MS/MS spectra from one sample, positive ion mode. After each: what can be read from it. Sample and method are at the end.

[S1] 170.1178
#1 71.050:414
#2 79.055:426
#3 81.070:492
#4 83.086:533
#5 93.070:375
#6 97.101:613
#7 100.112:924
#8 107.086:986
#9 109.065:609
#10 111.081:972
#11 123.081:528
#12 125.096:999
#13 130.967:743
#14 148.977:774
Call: Ion formula C9H16NO2+; adduct and structure open. Confidence 1.00. Retention 2.4 min.
Fragment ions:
  71.050 C4H7O+ (C5H9NO lost)
  79.055 C6H7+ (C3H9NO2 lost)
  81.070 C6H9+ (C3H7NO2 lost)
  83.086 C6H11+ (C3H5NO2 lost)
  93.070 C7H9+ (C2H7NO2 lost)
  97.101 C7H13+ (C2H3NO2 lost)
  100.112 C6H14N+ (C3H2O2 lost)
  107.086 C8H11+ (CH5NO2 lost)
  109.065 C7H9O+ (C2H7NO lost)
  111.081 C7H11O+ (C2H5NO lost)
  123.081 C8H11O+ (CH5NO lost)
  125.096 C8H13O+ (CH3NO lost)

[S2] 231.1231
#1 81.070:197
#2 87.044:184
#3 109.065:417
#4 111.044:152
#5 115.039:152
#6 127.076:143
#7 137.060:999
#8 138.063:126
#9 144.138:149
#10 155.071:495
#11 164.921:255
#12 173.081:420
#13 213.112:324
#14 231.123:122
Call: C11H19O5+; most likely C11H18O5 as [M+H]+. No structure assigned. Confidence 0.79. Retention 2.4 min.
Fragment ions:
  81.070 C6H9+
  87.044 C4H7O2+
  109.065 C7H9O+
  111.044 C6H7O2+
  115.039 C5H7O3+
  127.076 C7H11O2+
  137.060 C8H9O2+ (C3H10O3 lost)
  155.071 C8H11O3+ (C3H8O2 lost)
  173.081 C8H13O4+ (C3H6O lost)
  213.112 C11H17O4+ (H2O lost)
  231.123 C11H19O5+ (precursor)

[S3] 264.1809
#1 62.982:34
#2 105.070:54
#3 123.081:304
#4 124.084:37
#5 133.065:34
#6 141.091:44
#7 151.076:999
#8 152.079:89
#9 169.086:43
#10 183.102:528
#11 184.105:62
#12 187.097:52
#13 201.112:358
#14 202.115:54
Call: C12H26NO5+; most likely C12H22O5 as [M+NH4]+. No structure assigned. Confidence 0.98. Retention 2.5 min.
Fragment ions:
  105.070 C8H9+
  123.081 C8H11O+
  141.091 C8H13O2+
  151.076 C9H11O2+
  169.086 C9H13O3+ (C3H13NO2 lost)
  183.102 C10H15O3+ (C2H11NO2 lost)
  187.097 C9H15O4+ (C3H11NO lost)
  201.112 C10H17O4+ (C2H9NO lost)

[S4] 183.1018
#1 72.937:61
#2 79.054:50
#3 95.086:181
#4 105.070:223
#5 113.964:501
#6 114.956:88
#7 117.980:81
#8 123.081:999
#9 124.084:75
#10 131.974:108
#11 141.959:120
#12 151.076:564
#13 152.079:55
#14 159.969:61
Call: Ion formula C10H15O3+; adduct and structure open. This ion alone may not settle the call. Confidence 0.98. Retention 2.5 min.
Fragment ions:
  79.054 C6H7+
  95.086 C7H11+ (C3H4O3 lost)
  105.070 C8H9+ (C2H6O3 lost)
  123.081 C8H11O+ (C2H4O2 lost)
  151.076 C9H11O2+ (CH4O lost)

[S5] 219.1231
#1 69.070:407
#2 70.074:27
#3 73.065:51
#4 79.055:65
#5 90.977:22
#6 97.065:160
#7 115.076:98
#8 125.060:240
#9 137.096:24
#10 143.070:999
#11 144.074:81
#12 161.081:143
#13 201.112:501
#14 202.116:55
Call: C10H19O5+; most likely C10H18O5 as [M+H]+. No structure assigned. Class: Hydroxy acids and derivatives. Confidence 0.99. Retention 2.5 min.
Structure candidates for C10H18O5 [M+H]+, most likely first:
  14% 7-(3-hydroxypropoxy)-7-oxoheptanoic acid, O=C(O)CCCCCC(=O)OCCCO (in silico)
  3% CC(O)COC(=O)CCCCCC(=O)O (in silico)
  83% something else
Fragment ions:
  69.070 C5H9+
  73.065 C4H9O+
  79.055 C6H7+
  97.065 C6H9O+
  115.076 C6H11O2+
  125.060 C7H9O2+ (C3H10O3 lost)
  143.070 C7H11O3+ (C3H8O2 lost)
  161.081 C7H13O4+ (C3H6O lost)
  201.112 C10H17O4+ (H2O lost)

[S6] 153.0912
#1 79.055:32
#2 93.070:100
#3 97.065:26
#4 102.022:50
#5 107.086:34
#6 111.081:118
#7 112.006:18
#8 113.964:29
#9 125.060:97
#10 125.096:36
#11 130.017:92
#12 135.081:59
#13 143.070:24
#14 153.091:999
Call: Ion formula C9H13O2+; adduct and structure open. Confidence 0.99. Retention 2.6 min.
Fragment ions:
  79.055 C6H7+ (C3H6O2 lost)
  93.070 C7H9+ (C2H4O2 lost)
  97.065 C6H9O+ (C3H4O lost)
  107.086 C8H11+ (CH2O2 lost)
  111.081 C7H11O+ (C2H2O lost)
  125.060 C7H9O2+ (C2H4 lost)
  125.096 C8H13O+ (CO lost)
  135.081 C9H11O+ (H2O lost)
  153.091 C9H13O2+ (precursor)

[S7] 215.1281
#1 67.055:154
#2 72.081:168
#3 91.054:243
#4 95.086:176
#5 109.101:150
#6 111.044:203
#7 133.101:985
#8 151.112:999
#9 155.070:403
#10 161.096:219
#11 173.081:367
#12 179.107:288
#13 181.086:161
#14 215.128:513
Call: Ion formula C11H19O4+; adduct and structure open. Confidence 1.00. Retention 2.6 min.
Fragment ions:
  67.055 C5H7+
  91.054 C7H7+
  95.086 C7H11+
  109.101 C8H13+
  111.044 C6H7O2+
  133.101 C10H13+ (CH6O4 lost)
  151.112 C10H15O+ (CH2O2 + H2O lost)
  155.070 C8H11O3+ (C3H8O lost)
  161.096 C11H13O+ (3 H2O lost)
  173.081 C8H13O4+ (C3H6 lost)
  179.107 C11H15O2+ (2 H2O lost)
  181.086 C10H13O3+ (CH6O lost)
  215.128 C11H19O4+ (precursor)

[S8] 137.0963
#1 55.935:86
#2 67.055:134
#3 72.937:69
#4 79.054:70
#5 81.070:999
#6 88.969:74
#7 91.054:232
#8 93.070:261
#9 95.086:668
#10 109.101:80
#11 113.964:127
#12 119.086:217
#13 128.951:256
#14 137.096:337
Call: Ion formula C9H13O+; adduct and structure open. Confidence 1.00. Retention 2.6 min.
Fragment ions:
  67.055 C5H7+ (C4H6O lost)
  79.054 C6H7+ (C3H6O lost)
  81.070 C6H9+ (C3H4O lost)
  91.054 C7H7+ (C2H6O lost)
  93.070 C7H9+ (C2H4O lost)
  95.086 C7H11+ (C2H2O lost)
  109.101 C8H13+ (CO lost)
  119.086 C9H11+ (H2O lost)
  137.096 C9H13O+ (precursor)

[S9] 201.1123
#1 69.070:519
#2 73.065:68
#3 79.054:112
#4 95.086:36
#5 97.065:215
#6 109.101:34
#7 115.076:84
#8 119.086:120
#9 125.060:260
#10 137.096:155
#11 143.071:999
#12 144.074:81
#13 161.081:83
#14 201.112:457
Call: Ion formula C10H17O4+; adduct and structure open. May be an in-source fragment. Confidence 1.00. Retention 2.6 min.
Fragment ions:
  69.070 C5H9+
  73.065 C4H9O+
  79.054 C6H7+
  97.065 C6H9O+
  115.076 C6H11O2+ (C4H6O2 lost)
  119.086 C9H11+ (CH6O4 lost)
  125.060 C7H9O2+ (C3H8O2 lost)
  137.096 C9H13O+ (CH2O2 + H2O lost)
  143.071 C7H11O3+ (C3H6O lost)
  161.081 C7H13O4+ (C3H4 lost)
  201.112 C10H17O4+ (precursor)

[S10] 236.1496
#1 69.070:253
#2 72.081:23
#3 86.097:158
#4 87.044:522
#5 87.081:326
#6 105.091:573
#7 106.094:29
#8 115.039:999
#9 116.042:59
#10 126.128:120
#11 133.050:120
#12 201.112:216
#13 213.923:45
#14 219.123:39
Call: Ion formula C10H22NO5+; adduct and structure open. Confidence 1.00. Retention 2.7 min.
Fragment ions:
  69.070 C5H9+
  87.044 C4H7O2+
  87.081 C5H11O+
  105.091 C5H13O2+
  115.039 C5H7O3+
  133.050 C5H9O4+
  201.112 C10H17O4+ (H2O + NH3 lost)

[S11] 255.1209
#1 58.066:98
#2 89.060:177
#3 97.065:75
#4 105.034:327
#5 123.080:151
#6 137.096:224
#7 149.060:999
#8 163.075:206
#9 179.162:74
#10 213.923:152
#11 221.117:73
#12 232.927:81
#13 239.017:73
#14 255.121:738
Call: C11H20NaO5+; most likely C11H20O5 as [M+Na]+. No structure assigned. This ion alone may not settle the call. Confidence 0.90. Retention 2.7 min.
Fragment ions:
  89.060 C4H9O2+
  97.065 C6H9O+
  105.034 C7H5O+
  123.080 C8H11O+
  137.096 C9H13O+
  149.060 C9H9O2+
  163.075 C10H11O2+ (CH9NaO3 lost)
  255.121 C11H20NaO5+ (precursor)

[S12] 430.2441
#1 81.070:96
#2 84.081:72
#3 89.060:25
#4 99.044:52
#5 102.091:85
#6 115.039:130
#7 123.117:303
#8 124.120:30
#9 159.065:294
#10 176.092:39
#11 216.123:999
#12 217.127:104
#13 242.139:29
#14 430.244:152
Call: C21H36NO8+; most likely C21H35NO8 as [M+H]+. No structure assigned. Class: Carboxylic acids and derivatives. Confidence 0.99. Retention 2.7 min.
Structure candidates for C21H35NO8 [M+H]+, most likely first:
  58% COC(=O)CCC(=O)OCCN1C(C)(C)CC(OC(=O)CCC(=O)OC)CC1(C)C
  42% something else
Fragment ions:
  81.070 C6H9+
  84.081 C5H10N+
  99.044 C5H7O2+
  102.091 C5H12NO+
  115.039 C5H7O3+
  123.117 C9H15+
  159.065 C7H11O4+
  216.123 C10H18NO4+
  430.244 C21H36NO8+ (precursor)

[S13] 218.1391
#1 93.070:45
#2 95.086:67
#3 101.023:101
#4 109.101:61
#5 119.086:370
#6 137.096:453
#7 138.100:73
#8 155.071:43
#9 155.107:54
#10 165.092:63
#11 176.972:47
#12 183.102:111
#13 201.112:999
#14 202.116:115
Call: Ion formula C10H20NO4+; adduct and structure open. Confidence 1.00. Retention 2.8 min.
Fragment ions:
  93.070 C7H9+
  95.086 C7H11+
  101.023 C4H5O3+
  109.101 C8H13+
  119.086 C9H11+ (CH9NO4 lost)
  137.096 C9H13O+ (CH7NO3 lost)
  155.071 C8H11O3+ (C2H9NO lost)
  155.107 C9H15O2+ (CH5NO2 lost)
  165.092 C10H13O2+ (2 H2O + NH3 lost)
  183.102 C10H15O3+ (H2O + NH3 lost)
  201.112 C10H17O4+ (NH3 lost)

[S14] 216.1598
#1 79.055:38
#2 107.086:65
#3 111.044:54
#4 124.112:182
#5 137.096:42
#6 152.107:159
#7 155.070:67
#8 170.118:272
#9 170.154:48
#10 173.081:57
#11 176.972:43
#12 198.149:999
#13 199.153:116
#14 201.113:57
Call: C11H22NO3+; most likely C11H21NO3 as [M+H]+. No structure assigned. Confidence 0.96. Retention 2.8 min.
Structure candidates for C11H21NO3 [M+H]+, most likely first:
  8% 9-(ethylamino)-9-oxononanoic acid, CCNC(=O)CCCCCCCC(=O)O (in silico)
  4% CN(C)C(=O)CCCCCCCC(=O)O (in silico)
  88% something else
Fragment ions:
  107.086 C8H11+
  111.044 C6H7O2+
  124.112 C8H14N+ (C3H8O3 lost)
  137.096 C9H13O+ (C2H9NO2 lost)
  152.107 C9H14NO+ (C2H8O2 lost)
  170.118 C9H16NO2+ (C2H6O lost)
  170.154 C10H20NO+ (CH2O2 lost)
  198.149 C11H20NO2+ (H2O lost)

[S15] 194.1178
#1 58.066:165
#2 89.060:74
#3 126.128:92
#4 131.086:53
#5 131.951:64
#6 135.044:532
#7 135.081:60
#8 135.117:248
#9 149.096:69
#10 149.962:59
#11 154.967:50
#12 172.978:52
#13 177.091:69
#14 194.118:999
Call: Ion formula C11H16NO2+; adduct and structure open. Confidence 0.99. Retention 2.8 min.
Structure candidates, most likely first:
  22% (3-carboxyphenyl)methyl-trimethylazanium, C[N+](C)(C)Cc1cccc(C(=O)O)c1 as [M]+
  17% (4-carboxyphenyl)methyl-trimethylazanium, C[N+](C)(C)Cc1ccc(C(=O)O)cc1 as [M]+
  11% 1,3-Benzodioxolylbutanamine, CCC(N)Cc1ccc2c(c1)OCO2 as [M+H]+
  3% C[N+](C)(C)CC(=O)c1ccc(O)cc1 as [M]+ (in silico)
  47% something else
Fragment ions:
  58.066 C3H8N+
  131.086 C10H11+ (CH5NO2 lost)
  135.044 C8H7O2+ (C3H9N lost)
  135.081 C9H11O+ (C2H5NO lost)
  135.117 C10H15+ (CHNO2 lost)
  149.096 C10H13O+ (CH3NO lost)
  177.091 C11H13O2+ (NH3 lost)
  194.118 C11H16NO2+ (precursor)

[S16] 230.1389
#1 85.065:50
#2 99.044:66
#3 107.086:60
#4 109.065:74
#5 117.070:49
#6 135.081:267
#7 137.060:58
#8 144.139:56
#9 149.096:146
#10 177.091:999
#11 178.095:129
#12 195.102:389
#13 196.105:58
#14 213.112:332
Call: Ion formula C11H20NO4+; adduct and structure open. Confidence 1.00. Retention 2.8 min.
Fragment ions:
  85.065 C5H9O+
  99.044 C5H7O2+
  107.086 C8H11+
  109.065 C7H9O+
  117.070 C9H9+
  135.081 C9H11O+ (C2H9NO3 lost)
  137.060 C8H9O2+ (C3H11NO2 lost)
  149.096 C10H13O+ (CH7NO3 lost)
  177.091 C11H13O2+ (2 H2O + NH3 lost)
  195.102 C11H15O3+ (H2O + NH3 lost)
  213.112 C11H17O4+ (NH3 lost)

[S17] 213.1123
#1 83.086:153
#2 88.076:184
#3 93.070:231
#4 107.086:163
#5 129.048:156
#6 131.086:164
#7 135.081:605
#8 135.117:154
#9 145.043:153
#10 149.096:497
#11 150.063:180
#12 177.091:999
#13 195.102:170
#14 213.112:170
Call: C11H17O4+; most likely C11H16O4 as [M+H]+. No structure assigned. Confidence 0.91. Retention 2.8 min.
Fragment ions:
  83.086 C6H11+
  93.070 C7H9+
  107.086 C8H11+
  131.086 C10H11+ (CH6O4 lost)
  135.081 C9H11O+ (C2H6O3 lost)
  135.117 C10H15+ (CH2O4 lost)
  149.096 C10H13O+ (CH2O2 + H2O lost)
  177.091 C11H13O2+ (2 H2O lost)
  195.102 C11H15O3+ (H2O lost)
  213.112 C11H17O4+ (precursor)

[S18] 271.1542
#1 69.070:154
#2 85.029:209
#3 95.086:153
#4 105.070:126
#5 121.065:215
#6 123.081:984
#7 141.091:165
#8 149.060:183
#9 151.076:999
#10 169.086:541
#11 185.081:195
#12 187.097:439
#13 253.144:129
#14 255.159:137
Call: Ion formula C14H23O5+; adduct and structure open. Confidence 1.00. Retention 2.9 min.
Fragment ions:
  69.070 C5H9+
  85.029 C4H5O2+
  95.086 C7H11+
  105.070 C8H9+
  121.065 C8H9O+
  123.081 C8H11O+
  141.091 C8H13O2+
  149.060 C9H9O2+
  151.076 C9H11O2+
  169.086 C9H13O3+
  185.081 C9H13O4+ (C5H10O lost)
  187.097 C9H15O4+ (C5H8O lost)
  253.144 C14H21O4+ (H2O lost)

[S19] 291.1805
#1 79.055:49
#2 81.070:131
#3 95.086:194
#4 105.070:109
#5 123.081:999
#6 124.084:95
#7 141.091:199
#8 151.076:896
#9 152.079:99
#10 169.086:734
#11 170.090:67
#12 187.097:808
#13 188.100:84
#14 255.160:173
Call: C14H27O6+; most likely C14H26O6 as [M+H]+. No structure assigned. Confidence 0.99. Retention 2.9 min.
Fragment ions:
  79.055 C6H7+
  81.070 C6H9+
  95.086 C7H11+
  105.070 C8H9+
  123.081 C8H11O+
  141.091 C8H13O2+
  151.076 C9H11O2+
  187.097 C9H15O4+
  255.160 C14H23O4+ (2 H2O lost)

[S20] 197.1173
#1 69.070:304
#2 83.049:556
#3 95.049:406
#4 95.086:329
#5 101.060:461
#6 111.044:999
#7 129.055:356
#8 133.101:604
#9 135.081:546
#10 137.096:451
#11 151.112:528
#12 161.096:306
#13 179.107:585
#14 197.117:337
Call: Ion formula C11H17O3+; adduct and structure open. Confidence 1.00. Retention 2.9 min.
Fragment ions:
  69.070 C5H9+
  83.049 C5H7O+
  95.049 C6H7O+
  95.086 C7H11+
  101.060 C5H9O2+ (C6H8O lost)
  111.044 C6H7O2+ (C5H10O lost)
  129.055 C6H9O3+ (C5H8 lost)
  133.101 C10H13+ (CH2O2 + H2O lost)
  135.081 C9H11O+ (C2H6O2 lost)
  137.096 C9H13O+ (C2H4O2 lost)
  151.112 C10H15O+ (CH2O2 lost)
  161.096 C11H13O+ (2 H2O lost)
  179.107 C11H15O2+ (H2O lost)
  197.117 C11H17O3+ (precursor)

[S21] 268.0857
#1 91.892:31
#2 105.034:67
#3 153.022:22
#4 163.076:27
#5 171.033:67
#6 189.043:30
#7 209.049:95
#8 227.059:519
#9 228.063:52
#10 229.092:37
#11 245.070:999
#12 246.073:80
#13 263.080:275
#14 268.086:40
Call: No annotation. Retention 2.9 min.

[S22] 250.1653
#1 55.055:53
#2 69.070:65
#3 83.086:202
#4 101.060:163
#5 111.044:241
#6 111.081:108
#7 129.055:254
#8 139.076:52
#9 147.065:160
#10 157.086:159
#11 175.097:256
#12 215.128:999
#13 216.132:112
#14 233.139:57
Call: Ion formula C11H24NO5+; adduct and structure open. Class: Hydroxy acids and derivatives. Confidence 1.00. Retention 2.9 min.
Fragment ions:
  55.055 C4H7+
  69.070 C5H9+
  83.086 C6H11+
  101.060 C5H9O2+
  111.044 C6H7O2+
  111.081 C7H11O+
  129.055 C6H9O3+
  139.076 C8H11O2+
  147.065 C6H11O4+
  157.086 C8H13O3+ (C3H11NO2 lost)
  175.097 C8H15O4+ (C3H9NO lost)
  215.128 C11H19O4+ (H2O + NH3 lost)
  233.139 C11H21O5+ (NH3 lost)

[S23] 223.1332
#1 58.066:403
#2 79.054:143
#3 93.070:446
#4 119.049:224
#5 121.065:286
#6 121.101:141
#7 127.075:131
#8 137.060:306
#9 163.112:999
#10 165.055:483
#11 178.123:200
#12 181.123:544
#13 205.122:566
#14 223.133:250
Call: C13H19O3+; most likely C13H18O3 as [M+H]+. No structure assigned. Confidence 0.95. Retention 2.9 min.
Fragment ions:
  79.054 C6H7+
  93.070 C7H9+
  119.049 C8H7O+
  121.065 C8H9O+
  121.101 C9H13+
  127.075 C7H11O2+ (C6H8O lost)
  137.060 C8H9O2+ (C5H10O lost)
  163.112 C11H15O+ (C2H4O2 lost)
  165.055 C9H9O3+ (C4H10 lost)
  181.123 C11H17O2+ (C2H2O lost)
  205.122 C13H17O2+ (H2O lost)
  223.133 C13H19O3+ (precursor)

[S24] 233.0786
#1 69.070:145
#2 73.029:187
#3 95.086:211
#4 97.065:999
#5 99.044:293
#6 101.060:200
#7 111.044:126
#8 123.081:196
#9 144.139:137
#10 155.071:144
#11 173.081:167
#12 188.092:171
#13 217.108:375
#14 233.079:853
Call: C11H14NaO4+; most likely C11H14O4 as [M+Na]+. No structure assigned. Class: Benzene and substituted derivatives. This ion alone may not settle the call. Confidence 0.91. Retention 3.0 min.
Fragment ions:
  69.070 C5H9+
  73.029 C3H5O2+
  95.086 C7H11+
  97.065 C6H9O+
  99.044 C5H7O2+
  101.060 C5H9O2+
  111.044 C6H7O2+
  123.081 C8H11O+
  155.071 C8H11O3+ (C3H3NaO lost)
  173.081 C8H13O4+ (C3HNa lost)
  233.079 C11H14NaO4+ (precursor)

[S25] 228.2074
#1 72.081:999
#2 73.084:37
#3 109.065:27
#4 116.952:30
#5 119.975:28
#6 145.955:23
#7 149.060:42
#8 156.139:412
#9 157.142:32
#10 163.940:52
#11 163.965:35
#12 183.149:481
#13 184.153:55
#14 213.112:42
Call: Ion formula C12H26N3O+; adduct and structure open. Confidence 0.92. Retention 3.1 min.
Fragment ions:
  72.081 C4H10N+
  156.139 C9H18NO+ (C3H8N2 lost)
  183.149 C10H19N2O+ (C2H7N lost)

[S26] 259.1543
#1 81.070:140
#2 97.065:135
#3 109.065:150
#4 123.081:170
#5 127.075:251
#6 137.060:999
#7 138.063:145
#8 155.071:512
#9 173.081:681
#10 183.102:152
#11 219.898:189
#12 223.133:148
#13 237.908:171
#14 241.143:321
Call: C13H23O5+; most likely C13H22O5 as [M+H]+. No structure assigned. Confidence 0.82. Retention 3.1 min.
Fragment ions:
  81.070 C6H9+
  97.065 C6H9O+
  109.065 C7H9O+
  123.081 C8H11O+
  127.075 C7H11O2+
  137.060 C8H9O2+
  155.071 C8H11O3+
  173.081 C8H13O4+ (C5H10O lost)
  183.102 C10H15O3+ (C3H8O2 lost)
  223.133 C13H19O3+ (2 H2O lost)
  241.143 C13H21O4+ (H2O lost)

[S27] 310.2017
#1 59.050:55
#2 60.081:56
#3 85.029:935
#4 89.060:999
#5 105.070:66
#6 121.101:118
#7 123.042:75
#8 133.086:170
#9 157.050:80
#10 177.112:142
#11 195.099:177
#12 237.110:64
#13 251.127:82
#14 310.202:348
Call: Lipid: CAR 10:3 (C17H27NO4, [M+H]+). The chain is known only by its carbons and double bonds. Retention 3.1 min.
Fragment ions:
  59.050 C3H7O+
  60.081 C3H10N+
  85.029 C4H5O2+
  105.070 C8H9+
  121.101 C9H13+
  157.050 C7H9O4+
  251.127 C14H19O4+ (C3H9N lost)
  310.202 C17H28NO4+ (precursor)

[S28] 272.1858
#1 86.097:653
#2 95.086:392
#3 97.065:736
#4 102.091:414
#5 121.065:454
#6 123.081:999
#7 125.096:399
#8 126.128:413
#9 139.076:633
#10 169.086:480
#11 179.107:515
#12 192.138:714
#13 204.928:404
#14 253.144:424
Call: Ion formula C14H26NO4+; adduct and structure open. Confidence 0.98. Retention 3.2 min.
Fragment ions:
  95.086 C7H11+
  97.065 C6H9O+
  121.065 C8H9O+
  123.081 C8H11O+
  125.096 C8H13O+
  139.076 C8H11O2+
  169.086 C9H13O3+
  179.107 C11H15O2+ (C3H11NO2 lost)
  192.138 C12H18NO+ (C2H8O3 lost)

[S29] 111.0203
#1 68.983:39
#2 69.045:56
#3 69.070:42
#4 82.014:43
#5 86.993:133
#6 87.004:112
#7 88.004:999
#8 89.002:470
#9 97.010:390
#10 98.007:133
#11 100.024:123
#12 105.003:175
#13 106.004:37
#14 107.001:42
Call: Not annotated. Retention 3.2 min.

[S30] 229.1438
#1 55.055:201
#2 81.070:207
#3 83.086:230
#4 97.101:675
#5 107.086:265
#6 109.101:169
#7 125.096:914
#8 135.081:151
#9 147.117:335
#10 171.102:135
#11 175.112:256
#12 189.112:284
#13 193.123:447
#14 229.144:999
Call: C12H21O4+; most likely C12H20O4 as [M+H]+. No structure assigned. Confidence 0.93. Retention 3.3 min.
Structure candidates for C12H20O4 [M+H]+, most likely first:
  7% 9-oxo-9-prop-2-enoxynonanoic acid, C=CCOC(=O)CCCCCCCC(=O)O (in silico)
  4% 1,5-dioxacyclotetradecane-6,14-dione, O=C1CCCCCCCC(=O)OCCCO1
  4% 9,11-dioxododecanoic acid, CC(=O)CC(=O)CCCCCCCC(=O)O
  3% 2-methyl-1,4-dioxacyclotridecane-5,13-dione, CC1COC(=O)CCCCCCCC(=O)O1
  82% something else
Fragment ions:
  55.055 C4H7+
  81.070 C6H9+
  83.086 C6H11+
  97.101 C7H13+
  107.086 C8H11+
  109.101 C8H13+
  125.096 C8H13O+
  135.081 C9H11O+ (C3H10O3 lost)
  147.117 C11H15+ (CH6O4 lost)
  171.102 C9H15O3+ (C3H6O lost)
  175.112 C12H15O+ (3 H2O lost)
  189.112 C9H17O4+ (C3H4 lost)
  193.123 C12H17O2+ (2 H2O lost)
  229.144 C12H21O4+ (precursor)

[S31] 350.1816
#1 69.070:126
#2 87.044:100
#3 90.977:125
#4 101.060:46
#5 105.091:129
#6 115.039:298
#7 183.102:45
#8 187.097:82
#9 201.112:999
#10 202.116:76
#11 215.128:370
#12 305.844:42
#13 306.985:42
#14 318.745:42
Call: C15H28NO8+; most likely C15H24O8 as [M+NH4]+. No structure assigned. Class: Carboxylic acids and derivatives. Confidence 0.96. Retention 3.3 min.
Structure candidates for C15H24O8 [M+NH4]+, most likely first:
  9% CC(C)(COC(=O)CCCC(=O)O)COC(=O)CCCC(=O)O (in silico)
  4% COC(=O)CCC(=O)OCC(C)(C)COC(=O)CCC(=O)OC (in silico)
  87% something else
Fragment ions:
  69.070 C5H9+
  87.044 C4H7O2+
  101.060 C5H9O2+
  105.091 C5H13O2+
  115.039 C5H7O3+
  183.102 C10H15O3+
  187.097 C9H15O4+
  201.112 C10H17O4+
  215.128 C11H19O4+

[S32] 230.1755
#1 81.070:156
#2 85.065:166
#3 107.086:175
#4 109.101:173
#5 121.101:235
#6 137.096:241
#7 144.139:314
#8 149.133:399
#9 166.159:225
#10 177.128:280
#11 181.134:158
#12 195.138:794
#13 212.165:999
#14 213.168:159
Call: Ion formula C12H24NO3+; adduct and structure open. Confidence 1.00. Retention 3.4 min.
Fragment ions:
  81.070 C6H9+
  85.065 C5H9O+
  107.086 C8H11+
  109.101 C8H13+
  121.101 C9H13+
  137.096 C9H13O+ (C3H11NO2 lost)
  144.139 C8H18NO+ (C4H6O2 lost)
  149.133 C11H17+ (CH7NO3 lost)
  166.159 C11H20N+ (CH2O2 + H2O lost)
  177.128 C12H17O+ (2 H2O + NH3 lost)
  195.138 C12H19O2+ (H2O + NH3 lost)
  212.165 C12H22NO2+ (H2O lost)

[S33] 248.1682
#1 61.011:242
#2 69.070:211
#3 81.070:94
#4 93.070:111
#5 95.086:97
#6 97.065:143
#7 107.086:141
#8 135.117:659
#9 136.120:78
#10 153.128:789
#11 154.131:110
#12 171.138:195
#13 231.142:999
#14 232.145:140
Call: Ion formula C12H26NO2S+; adduct and structure open. Confidence 0.98. Retention 3.5 min.
Fragment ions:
  61.011 C2H5S+
  69.070 C5H9+
  81.070 C6H9+
  93.070 C7H9+
  95.086 C7H11+
  97.065 C6H9O+
  107.086 C8H11+
  135.117 C10H15+
  153.128 C10H17O+ (C2H9NOS lost)
  171.138 C10H19O2+ (C2H7NS lost)
  231.142 C12H23O2S+ (NH3 lost)

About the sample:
Species: Mus musculus
Mass spectrometer: Q Exactive
Preparation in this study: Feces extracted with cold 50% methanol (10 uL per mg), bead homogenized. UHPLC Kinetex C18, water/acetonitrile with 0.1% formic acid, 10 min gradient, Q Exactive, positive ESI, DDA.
Sample metadata: material: serum; method: C18 positive mode DDA Q Exactive
Project: Maternal Infant Mouse Antibiotics
Repository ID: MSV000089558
